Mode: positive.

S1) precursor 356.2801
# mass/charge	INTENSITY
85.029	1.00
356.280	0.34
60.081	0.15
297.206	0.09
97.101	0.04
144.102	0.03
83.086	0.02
Lipid: CAR 13:1 (C20H37NO4, [M+H]+).
Peak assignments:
m/z 60.081 C3H10N+
m/z 85.029 C4H5O2+
m/z 297.206 C17H29O4+ (loss of C3H9N)
m/z 356.280 C20H38NO4+ (precursor)

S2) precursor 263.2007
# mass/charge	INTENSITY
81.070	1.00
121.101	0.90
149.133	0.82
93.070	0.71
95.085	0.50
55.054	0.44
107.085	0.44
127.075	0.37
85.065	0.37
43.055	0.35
The ion is C17H27O2+.
Peak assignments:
m/z 43.055 C3H7+
m/z 55.054 C4H7+
m/z 81.070 C6H9+
m/z 85.065 C5H9O+
m/z 93.070 C7H9+
m/z 95.085 C7H11+
m/z 107.085 C8H11+
m/z 121.101 C9H13+
m/z 127.075 C7H11O2+
m/z 149.133 C11H17+

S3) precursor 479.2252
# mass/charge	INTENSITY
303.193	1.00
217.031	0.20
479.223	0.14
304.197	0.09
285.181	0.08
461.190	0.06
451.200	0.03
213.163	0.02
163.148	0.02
Ion C23H36NaO9+, likely [M+Na]+ of C23H36O9; structure open.
Peak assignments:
m/z 217.031 C6H10NaO7+
m/z 303.193 C17H28NaO3+
m/z 479.223 C23H36NaO9+ (precursor)

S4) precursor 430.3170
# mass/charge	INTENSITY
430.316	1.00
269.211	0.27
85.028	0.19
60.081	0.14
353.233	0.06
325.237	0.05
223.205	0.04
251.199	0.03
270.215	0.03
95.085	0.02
Fragments are those of a acylcarnitine. Mass fits CAR 16:1;O2, C23H43NO6, as [M+H]+.
Peak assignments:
m/z 60.081 C3H10N+
m/z 85.028 C4H5O2+
m/z 95.085 C7H11+
m/z 223.205 C15H27O+
m/z 269.211 C16H29O3+
m/z 325.237 C19H33O4+
m/z 353.233 C20H33O5+ (loss of C3H11NO)
m/z 430.316 C23H44NO6+ (precursor)

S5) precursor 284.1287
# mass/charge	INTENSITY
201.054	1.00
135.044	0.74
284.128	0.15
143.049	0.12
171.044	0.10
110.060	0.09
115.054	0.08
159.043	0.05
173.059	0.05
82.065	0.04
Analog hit: Piperine | O=C(C=CC=Cc1ccc2c(c1)OCO2)N1CCCCC1 | [M+H]+ | delta -2.0157 | -H2. So [M+H]+ of C17H17NO3. Most simply two fewer hydrogens (one more ring or double bond), position undetermined.
Peak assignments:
m/z 82.065 C5H8N+
m/z 110.060 C6H8NO+
m/z 115.054 C9H7+
m/z 135.044 C8H7O2+
m/z 143.049 C10H7O+
m/z 159.043 C10H7O2+
m/z 171.044 C11H7O2+
m/z 173.059 C11H9O2+
m/z 201.054 C12H9O3+ (loss of C5H9N)
m/z 284.128 C17H18NO3+ (precursor)

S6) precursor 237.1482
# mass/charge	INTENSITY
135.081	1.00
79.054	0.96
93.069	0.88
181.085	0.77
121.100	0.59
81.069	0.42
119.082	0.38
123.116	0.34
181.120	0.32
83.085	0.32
The ion is C14H21O3+.
Candidates, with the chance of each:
merulin A, CC1(C)CCC(=O)C2(C)OOC3CC12CCC3O as [M+H-H2O]+, p=0.07
C=C1CCC2CCC(=O)CCCC12C(=O)OC as [M+H]+, p=0.05
none of these, p=0.88
Peak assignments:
m/z 79.054 C6H7+
m/z 81.069 C6H9+
m/z 83.085 C6H11+
m/z 93.069 C7H9+
m/z 121.100 C9H13+
m/z 123.116 C9H15+
m/z 135.081 C9H11O+
m/z 181.085 C10H13O3+ (loss of C4H8)

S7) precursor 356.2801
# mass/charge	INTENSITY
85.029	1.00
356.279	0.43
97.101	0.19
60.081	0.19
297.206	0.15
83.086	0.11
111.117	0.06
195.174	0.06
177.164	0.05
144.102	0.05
acylcarnitine; CAR 13:1; C20H37NO4; [M+H]+.
Peak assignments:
m/z 60.081 C3H10N+
m/z 83.086 C6H11+
m/z 85.029 C4H5O2+
m/z 97.101 C7H13+
m/z 111.117 C8H15+
m/z 144.102 C7H14NO2+
m/z 177.164 C13H21+
m/z 195.174 C13H23O+
m/z 297.206 C17H29O4+ (loss of C3H9N)
m/z 356.279 C20H38NO4+ (precursor)

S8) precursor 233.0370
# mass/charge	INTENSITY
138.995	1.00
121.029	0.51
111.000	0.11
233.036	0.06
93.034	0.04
Ion C13H10ClO2+, likely [M+H]+ of C13H9ClO2; structure open.
Candidates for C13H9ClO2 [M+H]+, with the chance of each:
4-Chloro-4'-hydroxybenzophenone, O=C(c1ccc(O)cc1)c1ccc(Cl)cc1, p=0.07
(4-chlorophenyl)-(2-hydroxyphenyl)methanone, O=C(c1ccc(Cl)cc1)c1ccccc1O, p=0.04
none of these, p=0.89
Peak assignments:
m/z 93.034 C6H5O+
m/z 111.000 C6H4Cl+
m/z 121.029 C7H5O2+
m/z 138.995 C7H4ClO+ (loss of C6H6O)
m/z 233.036 C13H10ClO2+ (precursor)

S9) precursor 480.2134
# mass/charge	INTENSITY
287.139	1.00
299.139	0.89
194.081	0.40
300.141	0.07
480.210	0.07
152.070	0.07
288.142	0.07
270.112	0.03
Ion C26H30N3O6+, likely [M+H]+ of C26H29N3O6; structure open.
Candidates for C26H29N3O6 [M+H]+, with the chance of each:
C=CC1=C(C)C(=Cc2[nH]c(Cc3[nH]c(C=O)c(C)c3CCC(=O)O)c(CCC(=O)O)c2C)NC1=O, p=0.22
C=CC1=C(C)C(=O)NC1=Cc1[nH]c(Cc2[nH]c(C=O)c(C)c2CCC(=O)O)c(CCC(=O)O)c1C, p=0.18
none of these, p=0.60
Peak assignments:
m/z 152.070 C8H10NO2+
m/z 194.081 C10H12NO3+
m/z 287.139 C16H19N2O3+
m/z 299.139 C17H19N2O3+
m/z 480.210 C26H30N3O6+ (precursor)

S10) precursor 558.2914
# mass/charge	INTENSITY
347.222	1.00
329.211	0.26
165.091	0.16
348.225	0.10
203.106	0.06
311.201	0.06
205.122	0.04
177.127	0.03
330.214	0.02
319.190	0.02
Ion C27H44NO11+, likely [M+NH4]+ of C27H40O11; structure open.
Peak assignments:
m/z 165.091 C10H13O2+
m/z 203.106 C13H15O2+
m/z 329.211 C21H29O3+
m/z 347.222 C21H31O4+

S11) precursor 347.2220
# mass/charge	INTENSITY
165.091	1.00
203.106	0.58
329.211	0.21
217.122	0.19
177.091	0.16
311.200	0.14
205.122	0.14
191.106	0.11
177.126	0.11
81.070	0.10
The ion is C21H31O4+. May be an in-source fragment of S10.
Peak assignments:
m/z 81.070 C6H9+
m/z 165.091 C10H13O2+
m/z 177.091 C11H13O2+
m/z 177.126 C12H17O+
m/z 191.106 C12H15O2+
m/z 203.106 C13H15O2+
m/z 205.122 C13H17O2+
m/z 217.122 C14H17O2+
m/z 311.200 C21H27O2+ (loss of 2 H2O)
m/z 329.211 C21H29O3+ (loss of H2O)

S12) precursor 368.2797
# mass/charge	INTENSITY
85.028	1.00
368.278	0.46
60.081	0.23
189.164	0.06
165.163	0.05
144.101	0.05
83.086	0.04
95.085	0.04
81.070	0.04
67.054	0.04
acylcarnitine; CAR 14:2; C21H37NO4; [M+H]+.
Peak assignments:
m/z 60.081 C3H10N+
m/z 83.086 C6H11+
m/z 85.028 C4H5O2+
m/z 144.101 C7H14NO2+
m/z 165.163 C12H21+
m/z 189.164 C14H21+
m/z 368.278 C21H38NO4+ (precursor)

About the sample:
Species: Homo sapiens
Acquired on: 6545 Q-TOF LC/MS
Study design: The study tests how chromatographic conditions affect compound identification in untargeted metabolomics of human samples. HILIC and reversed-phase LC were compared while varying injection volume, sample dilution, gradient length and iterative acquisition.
Dose: 30 uL injection
Study: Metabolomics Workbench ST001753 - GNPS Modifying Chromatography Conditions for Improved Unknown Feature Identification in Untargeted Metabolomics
